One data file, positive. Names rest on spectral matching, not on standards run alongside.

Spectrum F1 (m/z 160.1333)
strong (>30%): 101.060 [C5H9O2+ (loss of C3H9N)] 160.133 [C8H18NO2+ (precursor)]
medium (5-30%): 55.055 [C4H7+ (loss of C4H11NO2)] 60.081 [C3H10N+ (loss of C5H8O2)] 83.049 [C5H7O+ (loss of C3H11NO)]
weak (<5%): 72.081 [C4H10N+ (loss of C4H8O2)]
What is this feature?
Ion formula C8H18NO2+; adduct and structure open. RT = 0.3 min

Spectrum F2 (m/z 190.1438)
strong (>30%): 190.144 [C9H20NO3+ (precursor)]
medium (5-30%): 55.055 [C4H7+ (loss of C5H13NO3)] 72.081 [C4H10N+ (loss of C5H10O3)] 82.065 [C5H8N+ (loss of C4H12O3)] 84.081 [C5H10N+ (loss of C4H10O3)] 90.091 [C4H12NO+ (loss of C5H8O2)] 100.076 [C5H10NO+ (loss of C4H10O2)] 101.060 [C5H9O2+ (loss of C4H11NO)] 126.091 [C7H12NO+ (loss of C2H8O2)] 128.071 [C6H10NO2+ (loss of C3H10O)] 129.102 130.050 130.086 [C6H12NO2+ (loss of C3H8O)] 144.102 [C7H14NO2+ (loss of C2H6O)] 154.123 [C9H16NO+ (loss of 2 H2O)] 172.133 [C9H18NO2+ (loss of H2O)]
weak (<5%): 56.050 [C3H6N+ (loss of C6H14O3)] 56.965 73.065 [C4H9O+ (loss of C5H11NO2)] 73.084 74.060 [C3H8NO+ (loss of C6H12O2)] 83.049 [C5H7O+ (loss of C4H13NO2)] 84.045 [C4H6NO+ (loss of C5H14O2)] 84.960 85.084 90.055 [C3H8NO2+ (loss of C6H12O)] 102.055 [C4H8NO2+ (loss of C5H12O)] 112.076 [C6H10NO+ (loss of C3H10O2)] 118.086 [C5H12NO2+ (loss of C4H8O)] 127.086 127.095 130.106 146.961 147.113 172.097 173.092
What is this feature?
Ion C9H20NO3+, likely [M+H]+ of C9H19NO3; structure open. RT = 0.3 min

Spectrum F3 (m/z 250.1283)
strong (>30%): 186.113 [C9H16NO3+ (loss of CH2O2 + H2O)] 232.118 [C10H18NO5+ (loss of H2O)]
medium (5-30%): 72.081 [C4H10N+ (loss of C6H10O6)] 84.081 [C5H10N+ (loss of C5H10O6)] 97.028 [C5H5O2+ (loss of C5H15NO4)] 100.076 [C5H10NO+ (loss of C5H10O5)] 101.060 [C5H9O2+ (loss of C5H11NO4)] 118.086 [C5H12NO2+ (loss of C5H8O4)] 168.102 [C9H14NO2+ (loss of CH6O4)] 196.097 [C10H14NO3+ (loss of 3 H2O)] 204.123 [C9H18NO4+ (loss of CH2O2)] 214.108 [C10H16NO4+ (loss of 2 H2O)] 233.121 250.129 [C10H20NO6+ (precursor)]
weak (<5%): 130.086 [C6H12NO2+ (loss of C4H8O4)] 131.058 150.092 [C9H12NO+ (loss of CH8O5)] 178.086 [C10H12NO2+ (loss of H8O4)]
What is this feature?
Ion C10H20NO6+, likely [M+H]+ of C10H19NO6; structure open. RT = 0.3 min.
Candidates for C10H19NO6 [M+H]+, with the chance of each: CC(C)C(NCC1(O)OCC(O)C1O)C(=O)O (in silico): 12%; CC(C)C(NCC(=O)C(O)C(O)CO)C(=O)O: 8%; none of these: 80%

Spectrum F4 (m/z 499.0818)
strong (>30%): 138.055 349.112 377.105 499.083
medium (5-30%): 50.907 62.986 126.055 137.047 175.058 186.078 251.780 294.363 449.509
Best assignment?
Unknown. RT = 0.3 min

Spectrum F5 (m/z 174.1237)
strong (>30%): 174.124 [C7H16N3O2+ (precursor)]
medium (5-30%): 57.045 [C2H5N2+ (loss of C5H11NO2)] 70.065 [C4H8N+ (loss of C3H8N2O2)] 71.061 [C3H7N2+ (loss of C4H9NO2)] 72.081 [C4H10N+ (loss of C3H6N2O2)] 86.097 [C5H12N+ (loss of C2H4N2O2)] 87.044 [C4H7O2+ (loss of C3H9N3)] 104.071 [C4H10NO2+ (loss of C3H6N2)]
weak (<5%): 56.965 60.045 [C2H6NO+ (loss of C5H10N2O)] 60.056 84.081 [C5H10N+ (loss of C2H6N2O2)] 86.060 [C4H8NO+ (loss of C3H8N2O)] 88.087 [C3H10N3+ (loss of C4H6O2)] 105.935 113.964 114.055 [C5H8NO2+ (loss of C2H8N2)] 115.087 [C5H11N2O+ (loss of C2H5NO)] 116.071 [C5H10NO2+ (loss of C2H6N2)] 118.086 [C5H12NO2+ (loss of C2H4N2)] 123.945 125.071 [C6H9N2O+ (loss of CH7NO)] 128.070 [C6H10NO2+ (loss of CH6N2)] 128.107 128.951 129.102 [C6H13N2O+ (loss of CH3NO)] 129.952 131.974 132.102 [C6H14NO2+ (loss of CH2N2)] 139.039 143.081 [C6H11N2O2+ (loss of CH5N)] 146.962 147.964 156.040 156.066 157.097 [C7H13N2O2+ (loss of NH3)]
What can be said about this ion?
Ion C7H16N3O2+, likely [M+H]+ of C7H15N3O2; structure open. RT = 0.4 min.
Candidates for C7H15N3O2 [M+H]+, with the chance of each: CN=C(NC)NCCCC(=O)O (in silico): 22%; none of these: 78%

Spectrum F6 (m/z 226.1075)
strong (>30%): 101.060 [C5H9O2+ (loss of C6H7NO2)] 108.044 [C6H6NO+ (loss of C5H10O3)] 126.055 [C6H8NO2+ (loss of C5H8O2)] 226.107 [C11H16NO4+ (precursor)]
medium (5-30%): 55.055 [C4H7+ (loss of C7H9NO4)] 70.065 [C4H8N+ (loss of C7H8O4)] 83.049 [C5H7O+ (loss of C6H9NO3)] 84.081 [C5H10N+ (loss of C6H6O4)] 120.081 [C8H10N+ (loss of C3H6O4)]
weak (<5%): 59.050 [C3H7O+ (loss of C8H9NO3)] 208.097 [C11H14NO3+ (loss of H2O)]
Identity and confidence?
Ion C11H16NO4+, likely [M+H]+ of C11H15NO4; structure open. RT = 0.4 min

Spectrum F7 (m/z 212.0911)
strong (>30%): 55.055 [C4H7+ (loss of C6H7NO4)] 101.060 [C5H9O2+ (loss of C5H5NO2)] 112.039 [C5H6NO2+ (loss of C5H8O2)] 194.093 212.091 [C10H14NO4+ (precursor)]
medium (5-30%): 70.065 [C4H8N+ (loss of C6H6O4)] 83.049 [C5H7O+ (loss of C5H7NO3)] 84.081 [C5H10N+ (loss of C5H4O4)] 86.097 111.055 120.080 [C8H10N+ (loss of C2H4O4)] 130.086 [C6H12NO2+ (loss of C4H2O2)] 136.076 [C8H10NO+ (loss of C2H4O3)] 149.060 [C9H9O2+ (loss of CH5NO2)] 152.071 [C8H10NO2+ (loss of C2H4O2)] 170.997 189.007 207.017
weak (<5%): 59.049 [C3H7O+ (loss of C7H7NO3)] 88.076 [C4H10NO+ (loss of C6H4O3)] 121.065 [C8H9O+ (loss of C2H5NO3)] 126.955 129.102 147.113 166.098
What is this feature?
Ion formula C10H14NO4+; adduct and structure open. RT = 0.4 min

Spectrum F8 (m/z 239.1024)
strong (>30%): 136.076 [C8H10NO+ (loss of C3H5NO3)] 165.055 [C9H9O3+ (loss of C2H6N2O)] 182.081 [C9H12NO3+ (loss of C2H3NO)]
medium (5-30%): 72.081 84.081 121.064 138.091 193.097 [C10H13N2O2+ (loss of CH2O2)] 224.090
weak (<5%): 70.065 101.060 120.081 129.102 179.057
Which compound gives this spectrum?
Tentative: Gly-Tyr (C11H14N2O4, [M+H]+), C(=O)(CN)NC(Cc1ccc(O)cc1)C(=O)O, or a close isomer. RT = 0.4 min

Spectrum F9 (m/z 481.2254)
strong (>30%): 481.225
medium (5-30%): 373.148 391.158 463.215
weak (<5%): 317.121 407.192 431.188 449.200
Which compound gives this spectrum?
Unknown. RT = 0.4 min

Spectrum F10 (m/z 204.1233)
strong (>30%): 86.096 [C5H12N+ (loss of C4H6O4)] 132.102 [C6H14NO2+ (loss of C3H4O2)] 158.118 [C8H16NO2+ (loss of CH2O2)]
medium (5-30%): 72.081 [C4H10N+ (loss of C5H8O4)] 84.081 [C5H10N+ (loss of C4H8O4)] 84.960 87.100 100.076 [C5H10NO+ (loss of C4H8O3)] 102.055 [C4H8NO2+ (loss of C5H10O2)] 112.112 [C7H14N+ (loss of C2H4O4)] 128.951 129.139 133.105 140.107 [C8H14NO+ (loss of CH2O2 + H2O)] 146.961 157.133 163.940 176.972 181.951 186.149
What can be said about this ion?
Ion formula C9H18NO4+; adduct and structure open. RT = 0.5 min

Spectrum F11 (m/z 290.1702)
strong (>30%): 86.097 [C5H12N+] 143.118 [C7H15N2O+ (loss of C5H9NO4)] 173.128 [C8H17N2O2+ (loss of C4H7NO3)]
medium (5-30%): 60.045 [C2H6NO+] 72.081 [C4H10N+] 75.055 [C2H7N2O+] 84.081 [C5H10N+] 84.960 100.076 [C5H10NO+ (loss of C7H14N2O4)] 120.066 [C4H10NO3+ (loss of C8H14N2O2)] 120.080 [C8H10N+ (loss of C4H14N2O5)] 125.021 126.091 [C7H12NO+ (loss of C5H12N2O4)] 136.062 136.076 [C8H10NO+ (loss of C4H14N2O4)] 144.102 [C7H14NO2+ (loss of C5H10N2O3)] 146.117 [C7H16NO2+ (loss of C5H8N2O3)] 154.087 [C8H12NO2+ (loss of C4H12N2O3)] 171.113 [C8H15N2O2+ (loss of C4H9NO3)] 173.042 201.123 [C9H17N2O3+ (loss of C3H7NO2)] 220.904 248.901 266.915
weak (<5%): 70.065 [C4H8N+] 74.060 [C3H8NO+] 84.885 87.100 100.025 112.076 [C6H10NO+ (loss of C6H14N2O4)] 128.071 [C6H10NO2+ (loss of C6H14N2O3)] 130.086 [C6H12NO2+ (loss of C6H12N2O3)] 187.144 [C9H19N2O2+ (loss of C3H5NO3)]
What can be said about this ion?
Ion C12H24N3O5+, likely [M+H]+ of C12H23N3O5; structure open. RT = 0.5 min

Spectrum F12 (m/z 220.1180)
strong (>30%): 90.055 [C3H8NO2+ (loss of C6H10O3)] 202.107 [C9H16NO4+ (loss of H2O)] 220.118 [C9H18NO5+ (precursor)]
medium (5-30%): 60.045 72.045 [C3H6NO+ (loss of C6H12O4)] 85.065 [C5H9O+ (loss of C4H9NO4)] 86.096 [C5H12N+ (loss of C4H6O5)] 98.024 [C4H4NO2+ (loss of C5H14O3)] 103.075 [C5H11O2+ (loss of C4H7NO3)] 116.034 [C4H6NO3+ (loss of C5H12O2)] 124.076 [C7H10NO+ (loss of C2H8O4)] 132.102 142.086 [C7H12NO2+ (loss of C2H6O3)] 173.128 184.097 [C9H14NO3+ (loss of 2 H2O)]
weak (<5%): 69.070 [C5H9+ (loss of C4H9NO5)] 95.049 [C6H7O+ (loss of C3H11NO4)]
Best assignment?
[M+H]+, C9H17NO5, CC(C)(CO)C(O)C(=O)NCCC(=O)O, pantothenic acid [level 2]. RT = 0.5 min

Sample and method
Sample origin: Rattus norvegicus
Mass spectrometer: maXis
Preparation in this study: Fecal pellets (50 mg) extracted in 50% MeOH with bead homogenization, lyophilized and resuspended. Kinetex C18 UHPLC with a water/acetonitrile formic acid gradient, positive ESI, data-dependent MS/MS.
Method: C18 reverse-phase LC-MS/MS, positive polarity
Material: feces
Dataset: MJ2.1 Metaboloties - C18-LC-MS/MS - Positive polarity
Keywords: MJ2.1 metabolites
Repository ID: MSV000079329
